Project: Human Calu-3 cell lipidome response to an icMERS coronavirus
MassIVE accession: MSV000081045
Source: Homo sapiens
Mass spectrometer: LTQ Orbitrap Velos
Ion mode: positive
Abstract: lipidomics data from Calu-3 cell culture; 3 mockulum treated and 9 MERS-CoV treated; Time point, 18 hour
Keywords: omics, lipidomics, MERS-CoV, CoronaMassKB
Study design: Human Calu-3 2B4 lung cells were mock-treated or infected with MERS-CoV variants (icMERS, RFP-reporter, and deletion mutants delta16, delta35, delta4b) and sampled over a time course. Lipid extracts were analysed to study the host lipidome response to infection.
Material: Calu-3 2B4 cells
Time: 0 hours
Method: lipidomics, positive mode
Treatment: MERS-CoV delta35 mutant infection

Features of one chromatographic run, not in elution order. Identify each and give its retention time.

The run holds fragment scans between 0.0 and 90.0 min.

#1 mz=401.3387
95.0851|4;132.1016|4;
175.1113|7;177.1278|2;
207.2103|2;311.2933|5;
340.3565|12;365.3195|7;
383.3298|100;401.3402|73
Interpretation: Composition C27H45O2+; not identified further. Class: Steroids and steroid derivatives. Retention 29.3 min.
Fragment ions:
175.1113 C12H15O+
311.2933 C20H39O2+
365.3195 C27H41+
383.3298 C27H43O+
401.3402 C27H45O2+ (precursor)

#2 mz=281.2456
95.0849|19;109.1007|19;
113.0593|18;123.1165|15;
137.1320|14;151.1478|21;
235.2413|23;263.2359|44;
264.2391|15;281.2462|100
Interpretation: Composition C18H33O2+; not identified further. Retention 22.1 min.
Fragment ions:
95.0849 C7H11+
109.1007 C8H13+
113.0593 C6H9O2+
123.1165 C9H15+
137.1320 C10H17+
151.1478 C11H19+
235.2413 C17H31+
263.2359 C18H31O+
281.2462 C18H33O2+ (precursor)

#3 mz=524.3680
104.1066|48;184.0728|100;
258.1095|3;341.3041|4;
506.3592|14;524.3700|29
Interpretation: Lipid: LPC 18:0 (C26H54NO7P, [M+H]+). Retention 23.7 min.
Fragment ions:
104.1066 C5H14NO+
184.0728 C5H15NO4P+
341.3041 C21H41O3+
506.3592 C26H53NO6P+
524.3700 C26H55NO7P+ (precursor)

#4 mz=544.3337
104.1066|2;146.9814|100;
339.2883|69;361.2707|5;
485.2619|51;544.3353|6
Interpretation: Ion C26H52NNaO7P+, likely [M+Na]+ of C26H52NO7P; structure open. Class: Glycerophospholipids. Retention 18.9 min.
Fragment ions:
146.9814 C2H5NaO4P+
339.2883 C21H39O3+
361.2707 C21H38NaO3+
485.2619 C23H43NaO7P+
544.3353 C26H52NNaO7P+ (precursor)

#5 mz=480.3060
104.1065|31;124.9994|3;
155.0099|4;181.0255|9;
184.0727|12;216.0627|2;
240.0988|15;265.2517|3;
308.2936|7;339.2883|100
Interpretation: Composition C23H47NO7P+; not identified further. Class: Glycerophospholipids. Retention 20.6 min.
Fragment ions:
104.1065 C5H14NO+
155.0099 C3H8O5P+
181.0255 C5H10O5P+
184.0727 C5H15NO4P+
240.0988 C8H19NO5P+
308.2936 C20H38NO+
339.2883 C21H39O3+

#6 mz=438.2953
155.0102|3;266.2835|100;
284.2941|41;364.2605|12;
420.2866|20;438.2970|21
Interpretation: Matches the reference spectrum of LPE O-16:1: C21H44NO6P, ion [M+H]+. The chain is known only by its carbons and double bonds. Class: ether lysophosphatidylethanolamine. Retention 21.5 min.
Fragment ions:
155.0102 C3H8O5P+
266.2835 C18H36N+
284.2941 C18H38NO+
364.2605 C18H39NO4P+
420.2866 C21H43NO5P+
438.2970 C21H45NO6P+ (precursor)

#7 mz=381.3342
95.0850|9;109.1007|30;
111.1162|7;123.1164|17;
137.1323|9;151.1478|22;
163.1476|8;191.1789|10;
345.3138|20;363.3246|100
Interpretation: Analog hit: FA 22:1 | [M+H]+ | delta +42.0106 | +C2H2O. Likely C24H44O3, observed as [M+H]+. The formula is firmer than the structure. Retention 20.5 min.
Fragment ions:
95.0850 C7H11+
109.1007 C8H13+
111.1162 C8H15+
123.1164 C9H15+
137.1323 C10H17+
151.1478 C11H19+
163.1476 C12H19+
191.1789 C14H23+
345.3138 C24H41O+
363.3246 C24H43O2+

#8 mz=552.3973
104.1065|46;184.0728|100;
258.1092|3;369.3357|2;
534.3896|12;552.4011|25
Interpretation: LPC 20:0, C28H58NO7P, [M+H]+; lysophosphatidylcholine by its class-specific fragments. Retention 29.1 min.
Fragment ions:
104.1065 C5H14NO+
184.0728 C5H15NO4P+
534.3896 C28H57NO6P+
552.4011 C28H59NO7P+ (precursor)

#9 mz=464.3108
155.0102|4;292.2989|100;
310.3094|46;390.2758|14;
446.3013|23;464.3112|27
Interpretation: [M+H]+ of LPE O-18:2, C23H46NO6P. Retention 22.2 min.
Fragment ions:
292.2989 C20H38N+
310.3094 C20H40NO+
390.2758 C20H41NO4P+
446.3013 C23H45NO5P+
464.3112 C23H47NO6P+ (precursor)

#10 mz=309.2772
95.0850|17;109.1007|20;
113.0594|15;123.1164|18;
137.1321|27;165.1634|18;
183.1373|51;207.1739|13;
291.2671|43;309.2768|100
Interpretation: Composition C20H37O2+; not identified further. Retention 26.2 min.
Fragment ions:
95.0850 C7H11+
109.1007 C8H13+
113.0594 C6H9O2+
123.1164 C9H15+
137.1321 C10H17+
165.1634 C12H21+
183.1373 C11H19O2+
207.1739 C14H23O+
291.2671 C20H35O+
309.2768 C20H37O2+ (precursor)

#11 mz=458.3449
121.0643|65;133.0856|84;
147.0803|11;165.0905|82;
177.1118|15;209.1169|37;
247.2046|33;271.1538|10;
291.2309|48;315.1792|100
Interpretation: Ion C25H48NO6+, likely [M+NH4]+ of C25H44O6; structure open. Class: Benzene and substituted derivatives. Retention 17.1 min.
Candidates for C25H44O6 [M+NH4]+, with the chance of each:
CCCCCCC(C)(C)c1ccc(OCCOCCOCCOCCOCCO)cc1 43%
CCCCCCCCCc1ccc(OCCOCCOCCOCCOCCO)cc1 11%
CCCCCC(C)(CC)c1ccc(OCCOCCOCCOCCOCCO)cc1 4%
CCC(C)CCC(CC)c1ccc(OCCOCCOCCOCCOCCO)cc1 4%
none of these 38%
Fragment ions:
121.0643 C8H9O+
147.0803 C10H11O+
165.0905 C10H13O2+
209.1169 C12H17O3+
247.2046 C17H27O+
271.1538 C14H23O5+
315.1792 C16H27O6+

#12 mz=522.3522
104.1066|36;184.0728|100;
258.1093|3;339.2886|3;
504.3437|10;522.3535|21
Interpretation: lysophosphatidylcholine; LPC 18:1; C26H52NO7P; [M+H]+. Double-bond position and branching are not determined. Retention 19.7 min.
Fragment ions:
104.1066 C5H14NO+
184.0728 C5H15NO4P+
504.3437 C26H51NO6P+
522.3535 C26H53NO7P+ (precursor)

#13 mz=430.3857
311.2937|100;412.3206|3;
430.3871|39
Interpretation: Composition C25H52NO4+; not identified further. Retention 24.7 min.
Candidates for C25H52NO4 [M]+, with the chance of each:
bis(2-hydroxyethyl)-methyl-(2-octadecanoyloxyethyl)azanium, CCCCCCCCCCCCCCCCCC(=O)OCC[N+](C)(CCO)CCO 19%
none of these 81%
Fragment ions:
311.2937 C20H39O2+
430.3871 C25H52NO4+ (precursor)

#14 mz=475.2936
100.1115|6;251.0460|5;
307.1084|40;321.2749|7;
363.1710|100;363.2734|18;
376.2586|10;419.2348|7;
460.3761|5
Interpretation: Ion C28H44O4P+, likely [M+H]+ of C28H43O4P; structure open. Class: Organic phosphoric acids and derivatives. Retention 19.3 min.
Candidates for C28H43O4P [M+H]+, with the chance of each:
bis(2,4-ditert-butylphenyl) hydrogen phosphate, CC(C)(C)c1ccc(OP(=O)(O)Oc2ccc(C(C)(C)C)cc2C(C)(C)C)c(C(C)(C)C)c1 34%
none of these 66%
Fragment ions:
251.0460 C12H12O4P+
307.1084 C16H20O4P+
363.1710 C20H28O4P+
419.2348 C24H36O4P+

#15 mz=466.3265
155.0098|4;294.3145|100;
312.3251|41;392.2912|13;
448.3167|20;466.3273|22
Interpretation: Ion C23H49NO6P+, likely [M+H]+ of C23H48NO6P; structure open. Class: Glycerophospholipids. Retention 27.1 min.
Fragment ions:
155.0098 C3H8O5P+
294.3145 C20H40N+
312.3251 C20H42NO+
392.2912 C20H43NO4P+
448.3167 C23H47NO5P+
466.3273 C23H49NO6P+ (precursor)

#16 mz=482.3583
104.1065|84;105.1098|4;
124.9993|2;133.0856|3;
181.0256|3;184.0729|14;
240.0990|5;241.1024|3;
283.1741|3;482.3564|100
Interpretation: [M+H]+ of LPC O-16:0, C24H52NO6P; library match, given at the level the spectrum supports. The isomer PC O-16:0 fits about as well. (ether lysophosphatidylcholine). Retention 20.9 min.
Fragment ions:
104.1065 C5H14NO+
124.9993 C2H6O4P+
181.0256 C5H10O5P+
184.0729 C5H15NO4P+
240.0990 C8H19NO5P+
482.3564 C24H53NO6P+ (precursor)

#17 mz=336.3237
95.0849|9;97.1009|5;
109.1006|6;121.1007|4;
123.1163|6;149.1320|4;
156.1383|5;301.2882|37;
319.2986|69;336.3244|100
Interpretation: Composition C22H42NO+; not identified further. Retention 20.9 min.
Fragment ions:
95.0849 C7H11+
97.1009 C7H13+
109.1006 C8H13+
121.1007 C9H13+
123.1163 C9H15+
149.1320 C11H17+
156.1383 C9H18NO+
301.2882 C22H37+
319.2986 C22H39O+
336.3244 C22H42NO+ (precursor)

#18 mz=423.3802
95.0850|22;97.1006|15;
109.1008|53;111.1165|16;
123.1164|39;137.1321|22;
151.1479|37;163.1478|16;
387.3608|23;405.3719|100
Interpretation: Composition C27H51O3+; not identified further. Retention 25.4 min.
Fragment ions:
95.0850 C7H11+
97.1006 C7H13+
109.1008 C8H13+
111.1165 C8H15+
123.1164 C9H15+
137.1321 C10H17+
151.1479 C11H19+
163.1478 C12H19+
387.3608 C27H47O+
405.3719 C27H49O2+

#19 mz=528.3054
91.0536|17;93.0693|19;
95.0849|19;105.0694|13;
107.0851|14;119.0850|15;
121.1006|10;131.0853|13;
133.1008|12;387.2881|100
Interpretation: [M+H]+ of LPE 22:5, C27H46NO7P (rule-based lipid annotation). Double-bond position and branching are not determined. Retention 17.3 min.
Fragment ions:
91.0536 C7H7+
93.0693 C7H9+
95.0849 C7H11+
105.0694 C8H9+
107.0851 C8H11+
119.0850 C9H11+
121.1006 C9H13+
131.0853 C10H11+
133.1008 C10H13+
387.2881 C25H39O3+

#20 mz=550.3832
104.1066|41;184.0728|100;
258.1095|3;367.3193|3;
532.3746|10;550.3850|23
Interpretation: Fragments are those of a lysophosphatidylcholine. Mass fits LPC 20:1, C28H56NO7P, as [M+H]+. The chain is known only by its carbons and double bonds. Retention 24.2 min.
Fragment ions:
104.1066 C5H14NO+
184.0728 C5H15NO4P+
532.3746 C28H55NO6P+
550.3850 C28H57NO7P+ (precursor)

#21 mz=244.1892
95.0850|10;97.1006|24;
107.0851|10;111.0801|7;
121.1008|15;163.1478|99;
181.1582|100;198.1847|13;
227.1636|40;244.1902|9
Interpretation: Composition C13H26NO3+; not identified further. Retention 28.0 min.
Fragment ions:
95.0850 C7H11+
97.1006 C7H13+
107.0851 C8H11+
111.0801 C7H11O+
121.1008 C9H13+
163.1478 C12H19+
181.1582 C12H21O+
198.1847 C12H24NO+
227.1636 C13H23O3+
244.1902 C13H26NO3+ (precursor)

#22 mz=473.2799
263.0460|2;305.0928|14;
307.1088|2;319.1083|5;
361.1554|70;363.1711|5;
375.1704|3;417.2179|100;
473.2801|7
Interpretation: Ion C28H42O4P+, likely [M+H]+ of C28H41O4P; structure open. Class: Organic phosphoric acids and derivatives. Retention 28.8 min.
Candidates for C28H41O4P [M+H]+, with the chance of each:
CC(C)(C)c1cc2c(c(C(C)(C)C)c1)OP(=O)(O)Oc1c-2cc(C(C)(C)C)cc1C(C)(C)C 49%
CCCc1cc2c(c(C(C)(C)C)c1)OP(=O)(O)Oc1c(cc(CCC)cc1C(C)(C)C)CC2 3%
none of these 48%
Fragment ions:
305.0928 C16H18O4P+
319.1083 C17H20O4P+
361.1554 C20H26O4P+
363.1711 C20H28O4P+
417.2179 C24H34O4P+
473.2801 C28H42O4P+ (precursor)

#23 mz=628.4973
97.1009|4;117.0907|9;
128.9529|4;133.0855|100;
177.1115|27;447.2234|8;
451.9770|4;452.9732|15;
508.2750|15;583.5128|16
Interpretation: Ion C32H70NO10+, likely [M+NH4]+ of C32H66O10; structure open. Class: Organooxygen compounds. Retention 22.5 min.
Candidates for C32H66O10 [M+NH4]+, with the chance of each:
CCCCCCCCCCCCCCOCCOCCOCCOCCOCCOCCOCCOCCOCCO 50%
none of these 50%
Fragment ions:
97.1009 C7H13+
117.0907 C6H13O2+
133.0855 C6H13O3+
177.1115 C8H17O4+

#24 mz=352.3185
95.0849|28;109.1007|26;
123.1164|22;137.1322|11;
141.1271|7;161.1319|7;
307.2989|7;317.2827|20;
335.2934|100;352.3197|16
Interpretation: Composition C22H42NO2+; not identified further. Retention 21.0 min.
Fragment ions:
95.0849 C7H11+
109.1007 C8H13+
123.1164 C9H15+
137.1322 C10H17+
141.1271 C9H17O+
161.1319 C12H17+
307.2989 C21H39O+
317.2827 C22H37O+
335.2934 C22H39O2+
352.3197 C22H42NO2+ (precursor)

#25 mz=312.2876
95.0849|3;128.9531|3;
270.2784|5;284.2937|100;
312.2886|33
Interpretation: Ion C19H38NO2+, likely [M+H]+ of C19H37NO2; structure open. Retention 17.9 min.
Candidates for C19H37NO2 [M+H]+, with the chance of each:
N-formyloctadecanamide, CCCCCCCCCCCCCCCCCC(=O)NC=O 22%
none of these 78%
Fragment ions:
270.2784 C17H36NO+
284.2937 C18H38NO+
312.2886 C19H38NO2+ (precursor)

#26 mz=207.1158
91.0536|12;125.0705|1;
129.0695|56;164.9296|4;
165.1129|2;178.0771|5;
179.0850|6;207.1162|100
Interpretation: Composition C16H15+; not identified further. Retention 17.0 min.
Fragment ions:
91.0536 C7H7+
129.0695 C10H9+
179.0850 C14H11+
207.1162 C16H15+ (precursor)

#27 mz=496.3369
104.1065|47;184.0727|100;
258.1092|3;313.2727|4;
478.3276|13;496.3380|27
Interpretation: Level 3: LPC 16:0 | C24H50NO7P | [M+H]+. The spectrum gives chain length, not branching or attachment site. Retention 18.8 min.
Fragment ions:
104.1065 C5H14NO+
184.0727 C5H15NO4P+
478.3276 C24H49NO6P+
496.3380 C24H51NO7P+ (precursor)

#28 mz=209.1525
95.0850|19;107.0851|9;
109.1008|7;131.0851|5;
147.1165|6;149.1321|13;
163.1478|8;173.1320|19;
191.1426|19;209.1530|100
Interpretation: Composition C13H21O2+; not identified further. Retention 26.4 min.
Fragment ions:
95.0850 C7H11+
107.0851 C8H11+
109.1008 C8H13+
131.0851 C10H11+
147.1165 C11H15+
149.1321 C11H17+
163.1478 C12H19+
173.1320 C13H17+
191.1426 C13H19O+
209.1530 C13H21O2+ (precursor)

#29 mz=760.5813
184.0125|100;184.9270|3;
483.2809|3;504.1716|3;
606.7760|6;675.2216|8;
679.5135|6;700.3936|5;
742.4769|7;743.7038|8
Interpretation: Composition C42H83NO8P+; not identified further. Class: Glycerophospholipids. Retention 25.4 min.

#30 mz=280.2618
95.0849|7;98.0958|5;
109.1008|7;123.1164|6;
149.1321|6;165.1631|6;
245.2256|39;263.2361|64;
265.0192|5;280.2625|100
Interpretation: Composition C18H34NO+; not identified further. Class: Fatty Acyls. Retention 21.1 min.
Fragment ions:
95.0849 C7H11+
98.0958 C6H12N+
109.1008 C8H13+
123.1164 C9H15+
149.1321 C11H17+
165.1631 C12H21+
245.2256 C18H29+
263.2361 C18H31O+
280.2625 C18H34NO+ (precursor)

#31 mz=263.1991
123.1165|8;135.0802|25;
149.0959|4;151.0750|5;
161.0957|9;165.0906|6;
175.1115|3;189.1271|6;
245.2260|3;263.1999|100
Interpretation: Composition C17H27O2+; not identified further. Retention 20.5 min.
Fragment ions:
123.1165 C9H15+
135.0802 C9H11O+
149.0959 C10H13O+
151.0750 C9H11O2+
161.0957 C11H13O+
165.0906 C10H13O2+
175.1115 C12H15O+
189.1271 C13H17O+
263.1999 C17H27O2+ (precursor)
